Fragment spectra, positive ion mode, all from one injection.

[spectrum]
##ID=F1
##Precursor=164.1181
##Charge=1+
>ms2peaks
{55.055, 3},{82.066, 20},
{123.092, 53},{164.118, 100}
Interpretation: Composition C9H14N3+; not identified further. It comes off at 4 s.
Peak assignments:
- 55.055: C4H7+ (loss of C5H7N3)
- 82.066: C5H8N+ (loss of C4H6N2)
- 123.092: C7H11N2+ (loss of C2H3N)
- 164.118: C9H14N3+ precursor

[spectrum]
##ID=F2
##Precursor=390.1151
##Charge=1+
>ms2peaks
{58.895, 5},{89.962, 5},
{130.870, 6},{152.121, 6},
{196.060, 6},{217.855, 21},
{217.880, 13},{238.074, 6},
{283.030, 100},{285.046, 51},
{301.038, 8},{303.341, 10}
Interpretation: No annotation. It comes off at 13 s.

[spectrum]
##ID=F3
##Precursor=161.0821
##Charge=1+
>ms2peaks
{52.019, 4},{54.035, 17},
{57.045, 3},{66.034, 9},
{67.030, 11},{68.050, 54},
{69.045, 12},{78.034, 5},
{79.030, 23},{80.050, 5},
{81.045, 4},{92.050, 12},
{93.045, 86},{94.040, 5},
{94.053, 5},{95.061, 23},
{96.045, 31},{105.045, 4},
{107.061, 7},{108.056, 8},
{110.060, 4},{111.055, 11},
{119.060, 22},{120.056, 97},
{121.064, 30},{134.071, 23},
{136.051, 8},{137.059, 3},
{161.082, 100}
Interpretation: Composition C8H9N4+; not identified further. It comes off at 14 s.
Peak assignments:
- 54.035: C3H4N+ (loss of C5H5N3)
- 66.034: C4H4N+ (loss of C4H5N3)
- 67.030: C3H3N2+ (loss of C5H6N2)
- 68.050: C4H6N+ (loss of C4H3N3)
- 69.045: C3H5N2+ (loss of C5H4N2)
- 78.034: C5H4N+ (loss of C3H5N3)
- 79.030: C4H3N2+ (loss of C4H6N2)
- 80.050: C5H6N+ (loss of C3H3N3)
- 81.045: C4H5N2+ (loss of C4H4N2)
- 92.050: C6H6N+ (loss of C2H3N3)
- 93.045: C5H5N2+ (loss of C3H4N2)
- 94.040: C4H4N3+ (loss of C4H5N)
- 95.061: C5H7N2+ (loss of C3H2N2)
- 107.061: C6H7N2+ (loss of C2H2N2)
- 108.056: C5H6N3+ (loss of C3H3N)
- 119.060: C7H7N2+ (loss of CH2N2)
- 120.056: C6H6N3+ (loss of C2H3N)
- 121.064: C6H7N3+•
- 134.071: C7H8N3+ (loss of HCN)
- 161.082: C8H9N4+ precursor

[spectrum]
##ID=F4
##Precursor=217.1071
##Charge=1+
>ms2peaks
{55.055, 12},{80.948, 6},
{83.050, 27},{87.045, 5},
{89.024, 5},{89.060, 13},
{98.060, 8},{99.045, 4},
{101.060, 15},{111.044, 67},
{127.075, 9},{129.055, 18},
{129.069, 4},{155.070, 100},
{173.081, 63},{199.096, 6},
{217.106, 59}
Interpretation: Unassigned. It comes off at 33 s.

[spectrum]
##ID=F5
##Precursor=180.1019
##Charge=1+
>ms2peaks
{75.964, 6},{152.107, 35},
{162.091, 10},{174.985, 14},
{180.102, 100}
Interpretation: C10H14NO2+; most likely C10H13NO2 as [M+H]+. No structure assigned. It comes off at 171 s.
Structure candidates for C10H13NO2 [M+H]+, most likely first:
- 0.47 fusaric acid, CCCCc1ccc(C(=O)O)nc1
- 0.15 CC1CC2CCC(=O)N2C=C1C=O
- 0.08 2,6-dimethyl-5,6-dihydro-4H-1,4-benzoxazin-3-one, CC1C=CC2=C(C1)NC(=O)C(C)O2
- 0.30 something else
Peak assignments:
- 152.107: C9H14NO+ (loss of CO)
- 162.091: C10H12NO+ (loss of H2O)
- 180.102: C10H14NO2+ precursor

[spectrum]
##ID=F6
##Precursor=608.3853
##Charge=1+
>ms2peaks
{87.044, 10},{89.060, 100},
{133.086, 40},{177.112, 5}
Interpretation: HO-PEG13-OH, OCCOCCOCCOCCOCCOCCOCCOCCOCCOCCOCCOCCOCCO; C26H54O14, [M+NH4]+. No standard was run. Class: Organooxygen compounds. It comes off at 234 s.
Structure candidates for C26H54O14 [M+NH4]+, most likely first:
- 0.96 HO-PEG13-OH, OCCOCCOCCOCCOCCOCCOCCOCCOCCOCCOCCOCCOCCO
- 0.04 something else
Peak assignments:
- 87.044: C4H7O2+
- 89.060: C4H9O2+ from *CCOCCO
- 133.086: C6H13O3+ from *CCOCCOCCO

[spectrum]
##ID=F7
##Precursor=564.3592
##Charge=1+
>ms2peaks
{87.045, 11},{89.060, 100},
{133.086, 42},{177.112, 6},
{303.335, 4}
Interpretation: dodecaethylene glycol, OCCOCCOCCOCCOCCOCCOCCOCCOCCOCCOCCOCCO; C24H50O13, [M+NH4]+. No standard was run. Class: Organooxygen compounds. It comes off at 243 s.
Structure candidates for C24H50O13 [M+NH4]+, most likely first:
- 0.96 dodecaethylene glycol, OCCOCCOCCOCCOCCOCCOCCOCCOCCOCCOCCOCCO
- 0.04 something else
Peak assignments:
- 87.045: C4H7O2+
- 89.060: C4H9O2+ from *CCOCCO
- 133.086: C6H13O3+ from *CCOCCOCCO
- 177.112: C8H17O4+ from *CCOCCOCCOCCO

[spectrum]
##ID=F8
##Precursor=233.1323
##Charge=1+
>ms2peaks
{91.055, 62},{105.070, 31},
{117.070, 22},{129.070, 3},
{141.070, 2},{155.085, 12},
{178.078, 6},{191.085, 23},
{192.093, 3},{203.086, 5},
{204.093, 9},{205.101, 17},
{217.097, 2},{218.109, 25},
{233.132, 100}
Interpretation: Composition C18H17+; not identified further. It comes off at 350 s.
Peak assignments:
- 91.055: C7H7+ (loss of C11H10)
- 105.070: C8H9+ (loss of C10H8)
- 117.070: C9H9+ (loss of C9H8)
- 129.070: C10H9+ (loss of C8H8)
- 155.085: C12H11+ (loss of C6H6)
- 191.085: C15H11+ (loss of C3H6)
- 203.086: C16H11+ (loss of C2H6)
- 204.093: C16H12+•
- 205.101: C16H13+ (loss of C2H4)
- 218.109: C17H14+•
- 233.132: C18H17+ precursor

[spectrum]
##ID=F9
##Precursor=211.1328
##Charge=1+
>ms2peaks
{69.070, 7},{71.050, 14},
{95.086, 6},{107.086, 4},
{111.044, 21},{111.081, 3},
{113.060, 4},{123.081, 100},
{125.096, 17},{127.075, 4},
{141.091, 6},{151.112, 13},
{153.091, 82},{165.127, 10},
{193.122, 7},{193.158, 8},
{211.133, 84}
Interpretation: Composition C12H19O3+; not identified further. It comes off at 358 s.
Peak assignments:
- 69.070: C5H9+ (loss of C7H10O3)
- 71.050: C4H7O+ (loss of C8H12O2)
- 95.086: C7H11+ (loss of C5H8O3)
- 107.086: C8H11+ (loss of C4H8O3)
- 111.044: C6H7O2+ (loss of C6H12O)
- 123.081: C8H11O+ (loss of C4H8O2)
- 125.096: C8H13O+ (loss of C4H6O2)
- 141.091: C8H13O2+ (loss of C4H6O)
- 151.112: C10H15O+ (loss of C2H4O2)
- 153.091: C9H13O2+ (loss of C3H6O)
- 165.127: C11H17O+ (loss of CH2O2)
- 193.122: C12H17O2+ (loss of H2O)
- 211.133: C12H19O3+ precursor

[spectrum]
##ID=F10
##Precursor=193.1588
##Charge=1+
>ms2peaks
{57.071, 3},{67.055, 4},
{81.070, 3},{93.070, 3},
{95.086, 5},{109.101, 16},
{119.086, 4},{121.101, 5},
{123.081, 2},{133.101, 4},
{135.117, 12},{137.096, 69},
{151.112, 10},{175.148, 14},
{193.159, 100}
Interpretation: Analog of Cashmeran (CC1C(C)(C)C2=C(C(=O)CCC2)C1(C)C); mass difference -14.0157, -CH2. 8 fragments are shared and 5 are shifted. That gives C13H20O ([M+H]+). Reads as one CH2 fewer (demethylated form or lower homolog). Treat the relationship as a lead only. It comes off at 396 s.
Peak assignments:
- 67.055: C5H7+ (loss of C8H14O)
- 81.070: C6H9+ (loss of C7H12O)
- 93.070: C7H9+ (loss of C6H12O)
- 95.086: C7H11+ (loss of C6H10O)
- 109.101: C8H13+ (loss of C5H8O)
- 119.086: C9H11+ (loss of C4H10O)
- 121.101: C9H13+ (loss of C4H8O)
- 123.081: C8H11O+ (loss of C5H10)
- 133.101: C10H13+ (loss of C3H8O)
- 135.117: C10H15+ (loss of C3H6O)
- 137.096: C9H13O+ (loss of C4H8)
- 151.112: C10H15O+ (loss of C3H6)
- 175.148: C13H19+ (loss of H2O)
- 193.159: C13H21O+ precursor

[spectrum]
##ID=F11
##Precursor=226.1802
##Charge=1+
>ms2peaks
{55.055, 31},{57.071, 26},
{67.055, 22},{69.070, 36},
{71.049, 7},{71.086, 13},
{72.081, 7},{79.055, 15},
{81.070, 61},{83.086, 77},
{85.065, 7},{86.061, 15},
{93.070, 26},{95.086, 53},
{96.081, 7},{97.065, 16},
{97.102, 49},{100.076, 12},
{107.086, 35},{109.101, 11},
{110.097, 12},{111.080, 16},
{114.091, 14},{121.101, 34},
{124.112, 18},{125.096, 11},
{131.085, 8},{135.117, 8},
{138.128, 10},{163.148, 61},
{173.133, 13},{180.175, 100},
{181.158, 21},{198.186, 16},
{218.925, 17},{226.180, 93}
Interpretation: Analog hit: FA 13:1;O2 | [M+H-H2O]+ | delta -0.9840 | +HN -O. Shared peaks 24, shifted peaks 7. That gives C13H24NO2+. Most simply O replaced by NH (such as acid to amide), position undetermined. The formula is firmer than the structure. It comes off at 405 s.
Peak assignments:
- 55.055: C4H7+ (loss of C9H17NO2)
- 57.071: C4H9+ (loss of C9H15NO2)
- 67.055: C5H7+ (loss of C8H17NO2)
- 69.070: C5H9+ (loss of C8H15NO2)
- 71.049: C4H7O+ (loss of C9H17NO)
- 71.086: C5H11+ (loss of C8H13NO2)
- 72.081: C4H10N+ (loss of C9H14O2)
- 79.055: C6H7+ (loss of C7H17NO2)
- 81.070: C6H9+ (loss of C7H15NO2)
- 83.086: C6H11+ (loss of C7H13NO2)
- 85.065: C5H9O+ (loss of C8H15NO)
- 93.070: C7H9+ (loss of C6H15NO2)
- 95.086: C7H11+ (loss of C6H13NO2)
- 96.081: C6H10N+ (loss of C7H14O2)
- 97.065: C6H9O+ (loss of C7H15NO)
- 97.102: C7H13+ (loss of C6H11NO2)
- 100.076: C5H10NO+ (loss of C8H14O)
- 107.086: C8H11+ (loss of C5H13NO2)
- 109.101: C8H13+ (loss of C5H11NO2)
- 110.097: C7H12N+ (loss of C6H12O2)
- 111.080: C7H11O+ (loss of C6H13NO)
- 114.091: C6H12NO+ (loss of C7H12O)
- 121.101: C9H13+ (loss of C4H11NO2)
- 124.112: C8H14N+ (loss of C5H10O2)
- 125.096: C8H13O+ (loss of C5H11NO)
- 135.117: C10H15+ (loss of C3H9NO2)
- 138.128: C9H16N+ (loss of C4H8O2)
- 163.148: C12H19+ (loss of CH5NO2)
- 180.175: C12H22N+ (loss of CH2O2)
- 181.158: C12H21O+ (loss of CH3NO)
- 226.180: C13H24NO2+ precursor

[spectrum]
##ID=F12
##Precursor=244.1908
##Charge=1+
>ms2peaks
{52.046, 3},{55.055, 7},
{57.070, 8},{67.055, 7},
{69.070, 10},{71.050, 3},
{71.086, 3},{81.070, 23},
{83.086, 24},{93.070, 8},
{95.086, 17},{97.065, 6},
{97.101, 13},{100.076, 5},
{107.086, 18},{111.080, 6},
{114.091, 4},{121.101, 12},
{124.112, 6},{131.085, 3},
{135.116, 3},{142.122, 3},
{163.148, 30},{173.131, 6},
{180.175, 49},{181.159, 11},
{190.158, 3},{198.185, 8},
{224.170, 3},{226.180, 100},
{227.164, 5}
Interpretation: C13H26NO3+; most likely C13H25NO3 as [M+H]+. No structure assigned. Class: Fatty Acyls. It comes off at 405 s.
Structure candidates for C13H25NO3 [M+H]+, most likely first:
- 0.21 13-amino-13-oxotridecanoic acid, NC(=O)CCCCCCCCCCCC(=O)O (in silico)
- 0.79 something else
Peak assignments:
- 55.055: C4H7+ (loss of C9H19NO3)
- 57.070: C4H9+ (loss of C9H17NO3)
- 67.055: C5H7+ (loss of C8H19NO3)
- 69.070: C5H9+ (loss of C8H17NO3)
- 81.070: C6H9+ (loss of C7H17NO3)
- 83.086: C6H11+ (loss of C7H15NO3)
- 93.070: C7H9+ (loss of C6H17NO3)
- 95.086: C7H11+ (loss of C6H15NO3)
- 97.065: C6H9O+ (loss of C7H17NO2)
- 97.101: C7H13+ (loss of C6H13NO3)
- 100.076: C5H10NO+ (loss of C8H16O2)
- 107.086: C8H11+ (loss of C5H15NO3)
- 111.080: C7H11O+ (loss of C6H15NO2)
- 121.101: C9H13+ (loss of C4H13NO3)
- 124.112: C8H14N+ (loss of C5H12O3)
- 163.148: C12H19+ (loss of CH7NO3)
- 180.175: C12H22N+ (loss of CH2O2 + H2O)
- 181.159: C12H21O+ (loss of CH5NO2)
- 226.180: C13H24NO2+ (loss of H2O)
- 227.164: C13H23O3+ (loss of NH3)

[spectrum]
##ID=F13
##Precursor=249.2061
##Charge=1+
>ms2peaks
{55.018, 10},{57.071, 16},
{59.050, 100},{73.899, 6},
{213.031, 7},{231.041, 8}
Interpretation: C13H29O4+; most likely C13H28O4 as [M+H]+. No structure assigned. Class: Organooxygen compounds. It comes off at 427 s.
Peak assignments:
- 55.018: C3H3O+ (loss of C10H26O3)
- 57.071: C4H9+ (loss of C9H20O4)
- 59.050: C3H7O+ (loss of C10H22O3)

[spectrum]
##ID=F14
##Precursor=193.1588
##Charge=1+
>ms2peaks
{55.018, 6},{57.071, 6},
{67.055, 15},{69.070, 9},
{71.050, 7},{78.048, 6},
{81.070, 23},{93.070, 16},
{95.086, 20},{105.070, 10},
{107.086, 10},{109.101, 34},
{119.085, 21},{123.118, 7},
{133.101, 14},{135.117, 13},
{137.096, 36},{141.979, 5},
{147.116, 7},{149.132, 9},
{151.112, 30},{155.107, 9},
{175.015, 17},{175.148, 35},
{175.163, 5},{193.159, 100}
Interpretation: Composition C13H21O+; not identified further. Possibly formed in the source. It comes off at 442 s.
Peak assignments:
- 55.018: C3H3O+ (loss of C10H18)
- 57.071: C4H9+ (loss of C9H12O)
- 67.055: C5H7+ (loss of C8H14O)
- 69.070: C5H9+ (loss of C8H12O)
- 71.050: C4H7O+ (loss of C9H14)
- 81.070: C6H9+ (loss of C7H12O)
- 93.070: C7H9+ (loss of C6H12O)
- 95.086: C7H11+ (loss of C6H10O)
- 105.070: C8H9+ (loss of C5H12O)
- 107.086: C8H11+ (loss of C5H10O)
- 109.101: C8H13+ (loss of C5H8O)
- 119.085: C9H11+ (loss of C4H10O)
- 123.118: C9H15+ (loss of C4H6O)
- 133.101: C10H13+ (loss of C3H8O)
- 135.117: C10H15+ (loss of C3H6O)
- 137.096: C9H13O+ (loss of C4H8)
- 147.116: C11H15+ (loss of C2H6O)
- 149.132: C11H17+ (loss of C2H4O)
- 151.112: C10H15O+ (loss of C3H6)
- 175.148: C13H19+ (loss of H2O)
- 193.159: C13H21O+ precursor

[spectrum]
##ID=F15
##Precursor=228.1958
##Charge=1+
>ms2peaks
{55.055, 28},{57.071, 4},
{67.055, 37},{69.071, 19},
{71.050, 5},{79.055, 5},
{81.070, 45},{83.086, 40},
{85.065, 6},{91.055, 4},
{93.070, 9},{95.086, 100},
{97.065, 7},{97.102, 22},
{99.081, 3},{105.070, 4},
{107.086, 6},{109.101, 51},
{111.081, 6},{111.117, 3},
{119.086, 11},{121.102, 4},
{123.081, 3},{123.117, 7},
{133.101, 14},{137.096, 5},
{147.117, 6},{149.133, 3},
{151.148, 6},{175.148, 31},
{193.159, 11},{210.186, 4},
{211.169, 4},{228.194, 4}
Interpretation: Composition C13H26NO2+; not identified further. Class: Fatty Acyls. It comes off at 452 s.
Peak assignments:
- 55.055: C4H7+ (loss of C9H19NO2)
- 67.055: C5H7+ (loss of C8H19NO2)
- 69.071: C5H9+ (loss of C8H17NO2)
- 71.050: C4H7O+ (loss of C9H19NO)
- 79.055: C6H7+ (loss of C7H19NO2)
- 81.070: C6H9+ (loss of C7H17NO2)
- 83.086: C6H11+ (loss of C7H15NO2)
- 85.065: C5H9O+ (loss of C8H17NO)
- 93.070: C7H9+ (loss of C6H17NO2)
- 95.086: C7H11+ (loss of C6H15NO2)
- 97.065: C6H9O+ (loss of C7H17NO)
- 97.102: C7H13+ (loss of C6H13NO2)
- 107.086: C8H11+ (loss of C5H15NO2)
- 109.101: C8H13+ (loss of C5H13NO2)
- 111.081: C7H11O+ (loss of C6H15NO)
- 119.086: C9H11+ (loss of C4H15NO2)
- 123.117: C9H15+ (loss of C4H11NO2)
- 133.101: C10H13+ (loss of C3H13NO2)
- 147.117: C11H15+ (loss of C2H11NO2)
- 151.148: C11H19+ (loss of C2H7NO2)
- 175.148: C13H19+ (loss of 2 H2O + NH3)
- 193.159: C13H21O+ (loss of H2O + NH3)
- 228.194: C13H26NO2+ precursor

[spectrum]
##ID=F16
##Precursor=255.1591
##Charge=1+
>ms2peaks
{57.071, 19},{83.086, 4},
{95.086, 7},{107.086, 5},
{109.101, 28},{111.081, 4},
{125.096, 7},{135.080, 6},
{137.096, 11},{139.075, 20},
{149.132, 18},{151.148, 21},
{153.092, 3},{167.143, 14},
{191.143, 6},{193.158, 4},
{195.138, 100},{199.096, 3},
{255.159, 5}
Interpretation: C14H23O4+; most likely C14H22O4 as [M+H]+. No structure assigned. It comes off at 461 s.
Peak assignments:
- 57.071: C4H9+ (loss of C10H14O4)
- 95.086: C7H11+ (loss of C7H12O4)
- 107.086: C8H11+ (loss of C6H12O4)
- 109.101: C8H13+ (loss of C6H10O4)
- 111.081: C7H11O+ (loss of C7H12O3)
- 125.096: C8H13O+ (loss of C6H10O3)
- 135.080: C9H11O+ (loss of C5H12O3)
- 137.096: C9H13O+ (loss of C5H10O3)
- 139.075: C8H11O2+ (loss of C6H12O2)
- 149.132: C11H17+ (loss of C3H6O4)
- 151.148: C11H19+ (loss of C3H4O4)
- 167.143: C11H19O+ (loss of C3H4O3)
- 191.143: C13H19O+ (loss of CH2O2 + H2O)
- 195.138: C12H19O2+ (loss of C2H4O2)
- 255.159: C14H23O4+ precursor

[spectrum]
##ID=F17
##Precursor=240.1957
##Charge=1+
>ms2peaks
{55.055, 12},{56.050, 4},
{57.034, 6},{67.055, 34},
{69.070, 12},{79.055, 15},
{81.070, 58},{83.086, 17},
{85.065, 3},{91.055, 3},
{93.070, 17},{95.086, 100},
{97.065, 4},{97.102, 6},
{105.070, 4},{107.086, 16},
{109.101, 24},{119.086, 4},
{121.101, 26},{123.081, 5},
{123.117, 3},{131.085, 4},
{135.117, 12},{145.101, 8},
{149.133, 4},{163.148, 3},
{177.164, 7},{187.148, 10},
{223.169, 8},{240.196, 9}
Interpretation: Composition C14H26NO2+; not identified further. It comes off at 473 s.
Peak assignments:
- 55.055: C4H7+ (loss of C10H19NO2)
- 57.034: C3H5O+ (loss of C11H21NO)
- 67.055: C5H7+ (loss of C9H19NO2)
- 69.070: C5H9+ (loss of C9H17NO2)
- 79.055: C6H7+ (loss of C8H19NO2)
- 81.070: C6H9+ (loss of C8H17NO2)
- 83.086: C6H11+ (loss of C8H15NO2)
- 93.070: C7H9+ (loss of C7H17NO2)
- 95.086: C7H11+ (loss of C7H15NO2)
- 97.065: C6H9O+ (loss of C8H17NO)
- 97.102: C7H13+ (loss of C7H13NO2)
- 107.086: C8H11+ (loss of C6H15NO2)
- 109.101: C8H13+ (loss of C6H13NO2)
- 119.086: C9H11+ (loss of C5H15NO2)
- 121.101: C9H13+ (loss of C5H13NO2)
- 123.081: C8H11O+ (loss of C6H15NO)
- 131.085: C10H11+ (loss of C4H15NO2)
- 135.117: C10H15+ (loss of C4H11NO2)
- 145.101: C11H13+ (loss of C3H13NO2)
- 149.133: C11H17+ (loss of C3H9NO2)
- 177.164: C13H21+ (loss of CH5NO2)
- 187.148: C14H19+ (loss of 2 H2O + NH3)
- 223.169: C14H23O2+ (loss of NH3)
- 240.196: C14H26NO2+ precursor

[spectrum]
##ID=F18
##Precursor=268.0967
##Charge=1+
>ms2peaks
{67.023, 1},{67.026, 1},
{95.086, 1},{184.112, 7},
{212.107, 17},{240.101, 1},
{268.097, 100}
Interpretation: Composition C16H14NO3+; not identified further. Class: Coumarins and derivatives. It comes off at 490 s.
Structure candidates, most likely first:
- 0.30 Coumarin 343, O=C(O)c1cc2cc3c4c(c2oc1=O)CCCN4CCC3 as [M+H-H2O]+
- 0.04 Cc1cc(=O)oc2c1c(=O)n1c3c(cccc23)CCC1 as [M+H]+
- 0.66 something else
Peak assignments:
- 184.112: C13H14N+ (loss of C3O3)
- 212.107: C14H14NO+ (loss of C2O2)
- 268.097: C16H14NO3+ precursor

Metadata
Mass spectrometer: Q Exactive HF
Preparation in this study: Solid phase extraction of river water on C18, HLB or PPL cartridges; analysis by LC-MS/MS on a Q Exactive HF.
Run type: pooled QC
Project: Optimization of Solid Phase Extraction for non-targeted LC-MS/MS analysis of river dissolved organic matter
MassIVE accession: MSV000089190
